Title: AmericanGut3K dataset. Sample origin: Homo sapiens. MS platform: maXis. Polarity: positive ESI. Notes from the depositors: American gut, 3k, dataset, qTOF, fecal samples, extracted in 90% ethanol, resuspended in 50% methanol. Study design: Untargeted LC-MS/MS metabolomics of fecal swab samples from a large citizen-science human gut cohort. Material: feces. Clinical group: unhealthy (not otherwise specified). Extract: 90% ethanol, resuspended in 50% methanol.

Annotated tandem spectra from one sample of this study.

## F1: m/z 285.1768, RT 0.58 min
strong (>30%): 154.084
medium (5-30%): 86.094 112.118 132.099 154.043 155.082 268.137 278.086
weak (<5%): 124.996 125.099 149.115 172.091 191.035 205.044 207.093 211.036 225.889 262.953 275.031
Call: The ion is C12H26N2NaO4+. This ion alone may not settle the call.
Peaks: 154.084 = C6H13NNaO2+

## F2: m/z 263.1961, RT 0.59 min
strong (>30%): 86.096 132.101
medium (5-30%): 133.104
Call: The ion is C12H27N2O4+. Likely class: Carboxylic acids and derivatives.
Peaks: 86.096 = C5H12N+ | 132.101 = C6H14NO2+

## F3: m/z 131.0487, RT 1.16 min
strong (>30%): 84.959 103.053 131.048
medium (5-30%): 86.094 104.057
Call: The ion is C9H7O+.
Structure candidates for C9H8O2 [M+H-H2O]+, most likely first: 0.30 Cinnamic acid, O=C(O)C=Cc1ccccc1 | 0.70 none of these
Peaks: 103.053 = C8H7+ (loss of CO) | 131.048 = precursor

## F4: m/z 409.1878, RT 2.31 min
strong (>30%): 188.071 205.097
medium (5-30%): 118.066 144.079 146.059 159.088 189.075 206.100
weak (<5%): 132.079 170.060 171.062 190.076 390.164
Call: The ion is C22H25N4O4+. Likely class: Indoles and derivatives.
Peaks: 144.079 = C10H10N+ | 146.059 = C9H8NO+ | 188.071 = C11H10NO2+ | 205.097 = C11H13N2O2+

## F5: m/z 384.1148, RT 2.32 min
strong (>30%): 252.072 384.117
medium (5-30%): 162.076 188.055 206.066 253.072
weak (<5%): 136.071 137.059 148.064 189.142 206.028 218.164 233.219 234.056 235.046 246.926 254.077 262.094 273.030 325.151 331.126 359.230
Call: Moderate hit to S-N6-succinyladenosine, O=C(O)CC(Nc1ncnc2c1ncn2C1OC(CO)C(O)C1O)C(=O)O; C14H17N5O8 as [M+H]+. The formula is firmer than the structure. Compound class: Nucleosides, nucleotides, and analogues / Purine nucleosides.
Peaks: 252.072 = C9H10N5O4+ | 253.072 = C13H9N4O2+ | 384.117 = precursor

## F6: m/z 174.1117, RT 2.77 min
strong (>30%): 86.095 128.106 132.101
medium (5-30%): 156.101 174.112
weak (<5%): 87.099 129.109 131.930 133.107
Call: N-acetyl-l-leucine, C8H15NO3, [M+H]+, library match (level 2). SMILES CC(=O)NC(CC(C)C)C(=O)O Stereochemistry is not determined. Belongs to Organic acids and derivatives > Carboxylic acids and derivatives.
Peaks: 86.095 = C5H12N+ (loss of C3H4O3) | 128.106 = C7H14NO+ (loss of CH2O2) | 132.101 = C6H14NO2+ (loss of C2H2O) | 156.101 = C8H14NO2+ (loss of H2O) | 174.112 = precursor

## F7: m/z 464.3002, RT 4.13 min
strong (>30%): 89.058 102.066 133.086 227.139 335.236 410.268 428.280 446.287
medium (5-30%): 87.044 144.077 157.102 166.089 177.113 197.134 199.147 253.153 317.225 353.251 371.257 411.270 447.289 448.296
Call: C26H42NO6+; most likely C26H41NO6 as [M+H]+. No structure assigned. Likely class: Steroids and steroid derivatives.
Structure candidates for C26H41NO6 [M+H]+, most likely first: 0.44 7-oxo-glycodeoxycholate, CC(CCC(=O)NCC(=O)O)C1CCC2C3C(=O)CC4CC(O)CCC4(C)C3CC(O)C12C | 0.56 none of these
Peaks: 87.044 = C4H7O2+ | 199.147 = C15H19+ | 317.225 = C24H29+ | 335.236 = C24H31O+ | 371.257 = C24H35O3+ (loss of C2H7NO3) | 410.268 = C26H36NO3+ (loss of 3 H2O) | 428.280 = C26H38NO4+ (loss of 2 H2O) | 446.287 = C26H40NO5+ (loss of H2O)

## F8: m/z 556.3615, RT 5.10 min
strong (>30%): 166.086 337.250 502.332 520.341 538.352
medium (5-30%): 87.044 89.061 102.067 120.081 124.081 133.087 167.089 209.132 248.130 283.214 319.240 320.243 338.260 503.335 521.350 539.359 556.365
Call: Phe-CA, CC(CCC(=O)NC(Cc1ccccc1)C(=O)O)C1CCC2C3C(O)CC4CC(O)CCC4(C)C3CC(O)C12C or a close isomer (C33H49NO6, [M+H]+). Likely class: Steroids and steroid derivatives.
Structure candidates for C33H49NO6 [M+H]+, most likely first: 0.42 Phe-CA, CC(CCC(=O)NC(Cc1ccccc1)C(=O)O)C1CCC2C3C(O)CC4CC(O)CCC4(C)C3CC(O)C12C | 0.58 none of these
Peaks: 87.044 = C4H7O2+ | 120.081 = C8H10N+ | 166.086 = C9H12NO2+ | 209.132 = C16H17+ | 319.240 = C24H31+ | 337.250 = C24H33O+ | 338.260 = C24H34O+• | 502.332 = C33H44NO3+ (loss of 3 H2O) | 520.341 = C33H46NO4+ (loss of 2 H2O) | 521.350 = C33H47NO4+• | 538.352 = C33H48NO5+ (loss of H2O) | 539.359 = C33H49NO5+• | 556.365 = precursor

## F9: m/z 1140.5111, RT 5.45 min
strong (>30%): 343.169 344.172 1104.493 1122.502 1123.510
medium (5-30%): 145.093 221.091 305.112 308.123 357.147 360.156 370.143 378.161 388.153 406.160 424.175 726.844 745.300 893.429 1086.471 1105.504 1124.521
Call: Anidulafungin, CCCCCOc1ccc(-c2ccc(-c3ccc(C(=O)NC4CC(O)C(O)NC(=O)C5C(O)C(C)CN5C(=O)C(C(C)O)NC(=O)C(C(O)C(O)c5ccc(O)cc5)NC(=O)C5CC(O)CN5C(=O)C(C(C)O)NC4=O)cc3)cc2)cc1 or a close isomer (C58H73N7O17, [M+H]+). Likely class: Carboxylic acids and derivatives.
Structure candidates for C58H73N7O17 [M+H]+, most likely first: 1.00 Anidulafungin, CCCCCOc1ccc(-c2ccc(-c3ccc(C(=O)NC4CC(O)C(O)NC(=O)C5C(O)C(C)CN5C(=O)C(C(C)O)NC(=O)C(C(O)C(O)c5ccc(O)cc5)NC(=O)C5CC(O)CN5C(=O)C(C(C)O)NC4=O)cc3)cc2)cc1 | 0.00 none of these
Peaks: 221.091 = C11H13N2O3+ | 1086.471 = C58H68N7O14+ (loss of 3 H2O) | 1104.493 = C58H70N7O15+ (loss of 2 H2O) | 1122.502 = C58H72N7O16+ (loss of H2O) | 1123.510 = C58H73N7O16+•

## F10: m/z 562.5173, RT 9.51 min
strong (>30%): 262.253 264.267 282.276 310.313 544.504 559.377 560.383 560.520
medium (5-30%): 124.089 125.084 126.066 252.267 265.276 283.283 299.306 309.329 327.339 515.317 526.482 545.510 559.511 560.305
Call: Cer 36:3;O2, C36H67NO3, [M+H]+; ceramide by its class-specific fragments.
Peaks: 252.267 = C17H34N+ | 262.253 = C18H32N+ | 264.267 = C18H34N+ | 544.504 = C36H66NO2+ (loss of H2O)
